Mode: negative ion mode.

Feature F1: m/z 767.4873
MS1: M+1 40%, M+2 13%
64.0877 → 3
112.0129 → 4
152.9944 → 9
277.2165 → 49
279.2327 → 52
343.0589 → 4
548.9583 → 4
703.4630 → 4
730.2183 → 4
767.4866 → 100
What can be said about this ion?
phosphatidylglycerol (or its isomer BMP); PG 18:2_18:3; C42H73O10P; [M-H]-. Retention 596 s. Collision energy 21.5.
Assigned peaks: 767.4866 C42H72O10P- precursor; 343.0589 C14H16O8P-; 279.2327 C18H31O2-; 277.2165 C18H29O2-

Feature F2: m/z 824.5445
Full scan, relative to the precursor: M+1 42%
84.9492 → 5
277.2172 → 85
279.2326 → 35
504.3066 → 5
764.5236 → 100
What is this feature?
Lipid: PC 18:2_18:3 (C44H78NO8P, [M+HCOO]-). Retention 608 s. Collision energy 21.5.
Assigned peaks: 764.5236 C43H75NO8P-; 279.2326 C18H31O2-; 277.2172 C18H29O2-

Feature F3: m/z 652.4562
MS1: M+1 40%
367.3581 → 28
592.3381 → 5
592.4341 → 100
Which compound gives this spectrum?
lysophosphatidylcholine; LPC 24:0; C32H66NO7P; [M+HCOO]-. Retention 612 s. Collision energy 21.5.
Assigned peaks: 592.4341 C31H63NO7P-; 367.3581 C24H47O2-

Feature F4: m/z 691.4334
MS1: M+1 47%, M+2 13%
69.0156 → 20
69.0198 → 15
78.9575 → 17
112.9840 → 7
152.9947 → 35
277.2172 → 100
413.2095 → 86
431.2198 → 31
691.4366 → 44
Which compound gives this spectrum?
PA 18:3_18:3, C39H65O8P, [M-H]-; phosphatidic acid by its class-specific fragments. Retention 589 s. Collision energy 21.5.
Assigned peaks: 691.4366 C39H64O8P- precursor; 431.2198 C21H36O7P-; 413.2095 C21H34O6P-; 277.2172 C18H29O2-

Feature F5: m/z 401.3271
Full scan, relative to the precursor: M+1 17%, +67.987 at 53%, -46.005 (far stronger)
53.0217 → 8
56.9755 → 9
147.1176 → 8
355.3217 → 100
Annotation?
Ion formula C23H45O5-; adduct and structure open. Retention 594 s. Collision energy 21.5.
Assigned peaks: 355.3217 C22H43O3-; 147.1176 C11H15-

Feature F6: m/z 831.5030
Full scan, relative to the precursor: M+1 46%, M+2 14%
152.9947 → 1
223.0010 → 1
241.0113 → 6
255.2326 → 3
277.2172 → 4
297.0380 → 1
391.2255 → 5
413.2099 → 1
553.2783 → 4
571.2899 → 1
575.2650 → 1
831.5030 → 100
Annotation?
Level 3: PI 16:0_18:3 | C43H77O13P | [M-H]-. Chain lengths come from the fragments; sn-positions and double-bond positions are open. Retention 620 s. Collision energy 21.5.
Assigned peaks: 831.5030 C43H76O13P- precursor; 571.2899 C25H48O12P-; 553.2783 C25H46O11P-; 413.2099 C21H34O6P-; 391.2255 C19H36O6P-; 297.0380 C9H14O9P-; 277.2172 C18H29O2-; 255.2326 C16H31O2-; 241.0113 C6H10O8P-; 223.0010 C6H8O7P-; 152.9947 C3H6O5P-

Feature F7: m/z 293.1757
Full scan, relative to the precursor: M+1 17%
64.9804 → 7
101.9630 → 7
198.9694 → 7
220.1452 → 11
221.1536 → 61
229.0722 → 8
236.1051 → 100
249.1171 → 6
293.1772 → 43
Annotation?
C17H25O4-; most likely C17H26O4 as [M-H]-. No structure assigned. Retention 618 s. Collision energy 21.5.
Assigned peaks: 293.1772 C17H25O4- precursor; 236.1051 C13H16O4-•; 221.1536 C14H21O2-
Structure candidates for C17H26O4 [M-H]-, most likely first: CC(C)(C)C1=CC(O)(CCC(=O)O)C=C(C(C)(C)C)C1=O: 0.36; CCOC(=O)C1=CC(O)(C(C)(C)C)C(=O)C(C(C)(C)C)=C1: 0.04; (3,5-ditert-butyl-4-hydroxyphenyl) 3-hydroxypropanoate, CC(C)(C)c1cc(OC(=O)CCO)cc(C(C)(C)C)c1O: 0.04; not listed: 0.56

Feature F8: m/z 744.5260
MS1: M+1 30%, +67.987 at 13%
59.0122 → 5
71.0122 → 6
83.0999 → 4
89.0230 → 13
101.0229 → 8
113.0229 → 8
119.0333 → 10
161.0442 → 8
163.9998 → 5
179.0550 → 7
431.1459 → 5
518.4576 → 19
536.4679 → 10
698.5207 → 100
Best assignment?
Ion formula C40H74NO11-; adduct and structure open. Retention 604 s. Collision energy 21.5.
Assigned peaks: 698.5207 C39H72NO9-; 536.4679 C33H62NO4-; 518.4576 C33H60NO3-; 179.0550 C6H11O6-

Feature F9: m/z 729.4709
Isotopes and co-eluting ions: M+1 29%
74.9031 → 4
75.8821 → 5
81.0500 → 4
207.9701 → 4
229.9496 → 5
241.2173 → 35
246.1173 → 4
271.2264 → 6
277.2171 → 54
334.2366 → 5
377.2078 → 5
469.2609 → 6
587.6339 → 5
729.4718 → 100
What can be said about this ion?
C39H70O10P-; most likely C39H71O10P as [M-H]-. No structure assigned. Retention 599 s. Collision energy 21.5.
Assigned peaks: 729.4718 C39H70O10P- precursor; 277.2171 C18H29O2-; 241.2173 C15H29O2-

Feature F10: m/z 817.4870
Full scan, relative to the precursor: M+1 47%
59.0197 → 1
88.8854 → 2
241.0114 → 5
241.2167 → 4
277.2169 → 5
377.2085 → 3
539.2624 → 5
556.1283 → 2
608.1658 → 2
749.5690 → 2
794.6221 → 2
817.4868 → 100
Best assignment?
phosphatidylinositol; PI 15:0_18:3; C42H75O13P; [M-H]-. Retention 571 s. Collision energy 21.5.
Assigned peaks: 817.4868 C42H74O13P- precursor; 539.2624 C24H44O11P-; 377.2085 C18H34O6P-; 277.2169 C18H29O2-; 241.2167 C15H29O2-; 241.0114 C6H10O8P-

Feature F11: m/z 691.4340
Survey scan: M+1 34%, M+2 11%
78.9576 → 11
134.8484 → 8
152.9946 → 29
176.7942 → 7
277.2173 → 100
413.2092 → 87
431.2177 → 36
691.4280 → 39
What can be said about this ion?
Head-group and chain ions give phosphatidic acid: PA 18:3_18:3, C39H65O8P, [M-H]-. Retention 567 s. Collision energy 21.5.
Assigned peaks: 691.4280 C39H64O8P- precursor; 413.2092 C21H34O6P-; 277.2173 C18H29O2-

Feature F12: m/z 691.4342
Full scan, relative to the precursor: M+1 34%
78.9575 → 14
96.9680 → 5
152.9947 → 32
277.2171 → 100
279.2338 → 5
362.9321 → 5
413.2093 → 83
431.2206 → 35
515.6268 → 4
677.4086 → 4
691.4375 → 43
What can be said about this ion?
PA 18:3_18:3, C39H65O8P, [M-H]-; phosphatidic acid by its class-specific fragments. Double-bond positions are not determined. Retention 600 s. Collision energy 21.5.
Assigned peaks: 691.4375 C39H64O8P- precursor; 431.2206 C21H36O7P-; 413.2093 C21H34O6P-; 277.2171 C18H29O2-; 152.9947 C3H6O5P-

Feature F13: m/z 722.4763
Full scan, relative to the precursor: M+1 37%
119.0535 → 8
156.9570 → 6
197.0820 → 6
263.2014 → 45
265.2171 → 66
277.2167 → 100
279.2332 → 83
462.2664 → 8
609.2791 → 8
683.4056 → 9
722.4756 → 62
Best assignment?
C40H69NO8P-; most likely C40H70NO8P as [M-H]-. No structure assigned. Likely class: Glycerophospholipids. Retention 601 s. Collision energy 21.5.
Assigned peaks: 722.4756 C40H69NO8P- precursor; 279.2332 C18H31O2-; 277.2167 C18H29O2-; 265.2171 C17H29O2-; 263.2014 C17H27O2-; 197.0820 C10H13O4-

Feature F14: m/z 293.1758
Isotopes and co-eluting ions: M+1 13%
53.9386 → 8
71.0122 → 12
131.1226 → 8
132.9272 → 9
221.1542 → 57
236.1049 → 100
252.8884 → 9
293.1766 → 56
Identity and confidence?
C17H25O4-; most likely C17H26O4 as [M-H]-. No structure assigned. Retention 560 s. Collision energy 21.5.
Assigned peaks: 293.1766 C17H25O4- precursor; 236.1049 C13H16O4-•; 221.1542 C14H21O2-
Structure candidates for C17H26O4 [M-H]-, most likely first: CC(C)(C)C1=CC(O)(CCC(=O)O)C=C(C(C)(C)C)C1=O: 0.36; CCOC(=O)C1=CC(O)(C(C)(C)C)C(=O)C(C(C)(C)C)=C1: 0.04; (3,5-ditert-butyl-4-hydroxyphenyl) 3-hydroxypropanoate, CC(C)(C)c1cc(OC(=O)CCO)cc(C(C)(C)C)c1O: 0.04; not listed: 0.56

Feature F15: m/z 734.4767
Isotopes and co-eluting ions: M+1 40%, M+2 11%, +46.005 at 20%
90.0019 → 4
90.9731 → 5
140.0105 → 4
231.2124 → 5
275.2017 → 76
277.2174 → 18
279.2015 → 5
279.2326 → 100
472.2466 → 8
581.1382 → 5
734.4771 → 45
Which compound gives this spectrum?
Head-group and chain ions give phosphatidylethanolamine: PE 18:2_18:4, C41H70NO8P, [M-H]-. Retention 573 s. Collision energy 21.5.
Assigned peaks: 734.4771 C41H69NO8P- precursor; 472.2466 C23H39NO7P-; 279.2326 C18H31O2-; 277.2174 C18H29O2-; 275.2017 C18H27O2-; 231.2124 C17H27-

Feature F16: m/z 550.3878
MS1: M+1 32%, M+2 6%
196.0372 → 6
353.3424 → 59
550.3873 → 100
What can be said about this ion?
[M-H]- of LPE 23:0, C28H58NO7P (rule-based lipid annotation). The spectrum gives chain length, not branching or attachment site. Retention 565 s. Collision energy 21.5.
Assigned peaks: 550.3873 C28H57NO7P- precursor; 353.3424 C23H45O2-; 196.0372 C5H11NO5P-

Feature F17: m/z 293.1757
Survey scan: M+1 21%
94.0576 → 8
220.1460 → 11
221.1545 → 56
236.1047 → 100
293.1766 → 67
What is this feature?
C17H25O4-; most likely C17H26O4 as [M-H]-. No structure assigned. Retention 547 s. Collision energy 21.5.
Assigned peaks: 293.1766 C17H25O4- precursor; 236.1047 C13H16O4-•; 221.1545 C14H21O2-; 220.1460 C14H20O2-•
Structure candidates for C17H26O4 [M-H]-, most likely first: CC(C)(C)C1=CC(O)(CCC(=O)O)C=C(C(C)(C)C)C1=O: 0.37; CCOC(=O)C1=CC(O)(C(C)(C)C)C(=O)C(C(C)(C)C)=C1: 0.04; (3,5-ditert-butyl-4-hydroxyphenyl) 3-hydroxypropanoate, CC(C)(C)c1cc(OC(=O)CCO)cc(C(C)(C)C)c1O: 0.04; not listed: 0.55

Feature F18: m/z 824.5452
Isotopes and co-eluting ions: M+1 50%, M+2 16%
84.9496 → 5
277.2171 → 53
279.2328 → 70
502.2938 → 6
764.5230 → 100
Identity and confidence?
Lipid: PC 18:2_18:3 (C44H78NO8P, [M+HCOO]-). Chain lengths come from the fragments; sn-positions and double-bond positions are open. Retention 618 s. Collision energy 21.5.
Assigned peaks: 764.5230 C43H75NO8P-; 502.2938 C25H45NO7P-; 279.2328 C18H31O2-; 277.2171 C18H29O2-

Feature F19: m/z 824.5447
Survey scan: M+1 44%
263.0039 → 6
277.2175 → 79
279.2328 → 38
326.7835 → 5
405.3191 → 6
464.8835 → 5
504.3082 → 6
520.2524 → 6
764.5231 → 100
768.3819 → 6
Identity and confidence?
Level 3: PC 18:2_18:3 | C44H78NO8P | [M+HCOO]-. Retention 597 s. Collision energy 21.5.
Assigned peaks: 764.5231 C43H75NO8P-; 504.3082 C25H47NO7P-; 279.2328 C18H31O2-; 277.2175 C18H29O2-

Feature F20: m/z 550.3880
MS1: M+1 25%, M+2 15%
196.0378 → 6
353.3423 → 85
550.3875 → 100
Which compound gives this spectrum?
lysophosphatidylethanolamine; LPE 23:0; C28H58NO7P; [M-H]-. The spectrum gives chain length, not branching or attachment site. Retention 554 s. Collision energy 21.5.
Assigned peaks: 550.3875 C28H57NO7P- precursor; 353.3423 C23H45O2-; 196.0378 C5H11NO5P-

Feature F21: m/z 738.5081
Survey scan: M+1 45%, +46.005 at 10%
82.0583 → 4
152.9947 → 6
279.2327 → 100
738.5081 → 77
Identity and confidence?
C41H73NO8P-; most likely C41H74NO8P as [M-H]-. No structure assigned. Retention 563 s. Collision energy 21.5.
Assigned peaks: 738.5081 C41H73NO8P- precursor; 279.2327 C18H31O2-

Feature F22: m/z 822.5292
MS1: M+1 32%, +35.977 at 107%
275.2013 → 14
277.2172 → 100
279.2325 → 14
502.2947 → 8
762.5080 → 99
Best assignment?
PC 18:3_18:3, C44H76NO8P, [M+HCOO]-; phosphatidylcholine by its class-specific fragments. Retention 581 s. Collision energy 21.5.
Assigned peaks: 762.5080 C43H73NO8P-; 502.2947 C25H45NO7P-; 279.2325 C18H31O2-; 277.2172 C18H29O2-; 275.2013 C18H27O2-

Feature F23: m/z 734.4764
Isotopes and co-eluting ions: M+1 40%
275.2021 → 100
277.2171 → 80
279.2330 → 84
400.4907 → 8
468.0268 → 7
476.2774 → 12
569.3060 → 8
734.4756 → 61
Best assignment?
C41H69NO8P-; most likely C41H70NO8P as [M-H]-. No structure assigned. Retention 606 s. Collision energy 21.5.
Assigned peaks: 734.4756 C41H69NO8P- precursor; 476.2774 C23H43NO7P-; 279.2330 C18H31O2-; 277.2171 C18H29O2-; 275.2021 C18H27O2-

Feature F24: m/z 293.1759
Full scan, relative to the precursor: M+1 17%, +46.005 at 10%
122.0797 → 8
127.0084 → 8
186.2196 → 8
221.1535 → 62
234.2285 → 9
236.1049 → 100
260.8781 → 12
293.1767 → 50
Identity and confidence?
C17H25O4-; most likely C17H26O4 as [M-H]-. No structure assigned. Retention 570 s. Collision energy 21.5.
Assigned peaks: 293.1767 C17H25O4- precursor; 236.1049 C13H16O4-•; 221.1535 C14H21O2-
Structure candidates for C17H26O4 [M-H]-, most likely first: CC(C)(C)C1=CC(O)(CCC(=O)O)C=C(C(C)(C)C)C1=O: 0.36; CCOC(=O)C1=CC(O)(C(C)(C)C)C(=O)C(C(C)(C)C)=C1: 0.04; (3,5-ditert-butyl-4-hydroxyphenyl) 3-hydroxypropanoate, CC(C)(C)c1cc(OC(=O)CCO)cc(C(C)(C)C)c1O: 0.04; not listed: 0.56

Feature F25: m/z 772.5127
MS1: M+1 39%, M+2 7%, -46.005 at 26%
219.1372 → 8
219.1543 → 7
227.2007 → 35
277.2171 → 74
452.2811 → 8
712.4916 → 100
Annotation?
[M+HCOO]- of PC 14:0_18:3, C40H74NO8P (rule-based lipid annotation). Retention 590 s. Collision energy 21.5.
Assigned peaks: 712.4916 C39H71NO8P-; 277.2171 C18H29O2-; 227.2007 C14H27O2-

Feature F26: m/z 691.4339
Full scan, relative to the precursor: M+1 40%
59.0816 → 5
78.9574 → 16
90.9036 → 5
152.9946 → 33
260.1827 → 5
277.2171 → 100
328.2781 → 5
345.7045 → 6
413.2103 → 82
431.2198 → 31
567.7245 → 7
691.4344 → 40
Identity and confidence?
Fragments are those of a phosphatidic acid. Mass fits PA 18:3_18:3, C39H65O8P, as [M-H]-. Retention 614 s. Collision energy 21.5.
Assigned peaks: 691.4344 C39H64O8P- precursor; 431.2198 C21H36O7P-; 413.2103 C21H34O6P-; 277.2171 C18H29O2-

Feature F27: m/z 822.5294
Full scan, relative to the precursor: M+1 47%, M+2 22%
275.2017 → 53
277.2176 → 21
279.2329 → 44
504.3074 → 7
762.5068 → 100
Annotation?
phosphatidylcholine; PC 36:6; C44H76NO8P; [M+HCOO]-. Only the total of carbons and double bonds is known. Retention 556 s. Collision energy 21.5.
Assigned peaks: 762.5068 C43H73NO8P-; 279.2329 C18H31O2-; 277.2176 C18H29O2-; 275.2017 C18H27O2-

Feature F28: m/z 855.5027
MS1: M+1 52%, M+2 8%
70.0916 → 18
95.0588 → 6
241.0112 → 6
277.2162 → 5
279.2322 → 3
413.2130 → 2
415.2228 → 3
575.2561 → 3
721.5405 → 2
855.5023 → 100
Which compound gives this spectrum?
PI 18:2_18:3, C45H77O13P, [M-H]-; phosphatidylinositol by its class-specific fragments. Retention 559 s. Collision energy 21.5.
Assigned peaks: 855.5023 C45H76O13P- precursor; 413.2130 C28H29O3-; 279.2322 C18H31O2-; 277.2162 C18H29O2-; 241.0112 C6H10O8P-

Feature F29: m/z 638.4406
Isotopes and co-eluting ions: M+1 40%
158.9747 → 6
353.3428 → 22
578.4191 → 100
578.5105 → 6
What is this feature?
Fragments are those of a lysophosphatidylcholine. Mass fits LPC 23:0, C31H64NO7P, as [M+HCOO]-. Retention 555 s. Collision energy 21.5.
Assigned peaks: 578.4191 C30H61NO7P-; 353.3428 C23H45O2-

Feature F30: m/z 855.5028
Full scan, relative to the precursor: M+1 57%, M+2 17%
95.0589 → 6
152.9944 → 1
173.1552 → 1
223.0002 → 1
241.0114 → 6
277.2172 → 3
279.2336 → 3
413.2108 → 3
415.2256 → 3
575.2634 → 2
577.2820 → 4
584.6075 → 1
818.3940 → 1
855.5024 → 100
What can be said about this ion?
Head-group and chain ions give phosphatidylinositol: PI 18:2_18:3, C45H77O13P, [M-H]-. Retention 570 s. Collision energy 21.5.
Assigned peaks: 855.5024 C45H76O13P- precursor; 575.2634 C27H44O11P-; 415.2256 C21H36O6P-; 413.2108 C28H29O3-; 279.2336 C18H31O2-; 277.2172 C18H29O2-; 241.0114 C6H10O8P-; 223.0002 C6H8O7P-; 173.1552 C10H21O2-

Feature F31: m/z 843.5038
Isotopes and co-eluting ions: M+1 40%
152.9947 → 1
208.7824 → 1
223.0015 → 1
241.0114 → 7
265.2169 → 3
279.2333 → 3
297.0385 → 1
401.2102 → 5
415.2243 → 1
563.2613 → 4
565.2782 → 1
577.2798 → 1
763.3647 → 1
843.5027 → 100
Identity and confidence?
Head-group and chain ions give phosphatidylinositol: PI 17:2_18:2, C44H77O13P, [M-H]-. Retention 577 s. Collision energy 21.5.
Assigned peaks: 843.5027 C44H76O13P- precursor; 565.2782 C26H46O11P-; 563.2613 C26H44O11P-; 415.2243 C21H36O6P-; 401.2102 C20H34O6P-; 297.0385 C9H14O9P-; 279.2333 C18H31O2-; 265.2169 C17H29O2-; 241.0114 C6H10O8P-; 223.0015 C6H8O7P-; 152.9947 C3H6O5P-

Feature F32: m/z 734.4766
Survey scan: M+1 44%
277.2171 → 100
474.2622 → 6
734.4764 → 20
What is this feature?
Lipid: PE 18:3_18:3 (C41H70NO8P, [M-H]-). Retention 595 s. Collision energy 21.5.
Assigned peaks: 734.4764 C41H69NO8P- precursor; 474.2622 C23H41NO7P-; 277.2171 C18H29O2-

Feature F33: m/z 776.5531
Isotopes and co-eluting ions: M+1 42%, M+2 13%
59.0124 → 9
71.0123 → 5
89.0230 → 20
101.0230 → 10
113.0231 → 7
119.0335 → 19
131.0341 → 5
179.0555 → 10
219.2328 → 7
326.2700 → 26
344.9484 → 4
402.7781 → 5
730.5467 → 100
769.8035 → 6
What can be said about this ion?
Ion formula C41H78NO12-; adduct and structure open. Retention 624 s. Collision energy 21.5.
Assigned peaks: 730.5467 C40H76NO10-; 326.2700 C19H36NO3-; 179.0555 C6H11O6-; 131.0341 C5H7O4-

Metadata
Species: Solanum lycopersicum
Instrument: Thermo Q Exactive Plus Orbitrap
Study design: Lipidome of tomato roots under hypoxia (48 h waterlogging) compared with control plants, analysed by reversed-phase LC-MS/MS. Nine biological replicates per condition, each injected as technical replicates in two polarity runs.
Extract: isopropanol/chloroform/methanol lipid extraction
Strain: Moneymaker
Material: roots
Treatment: hypoxia (48 h waterlogging)
Method: C30 reversed phase, negative mode
Project: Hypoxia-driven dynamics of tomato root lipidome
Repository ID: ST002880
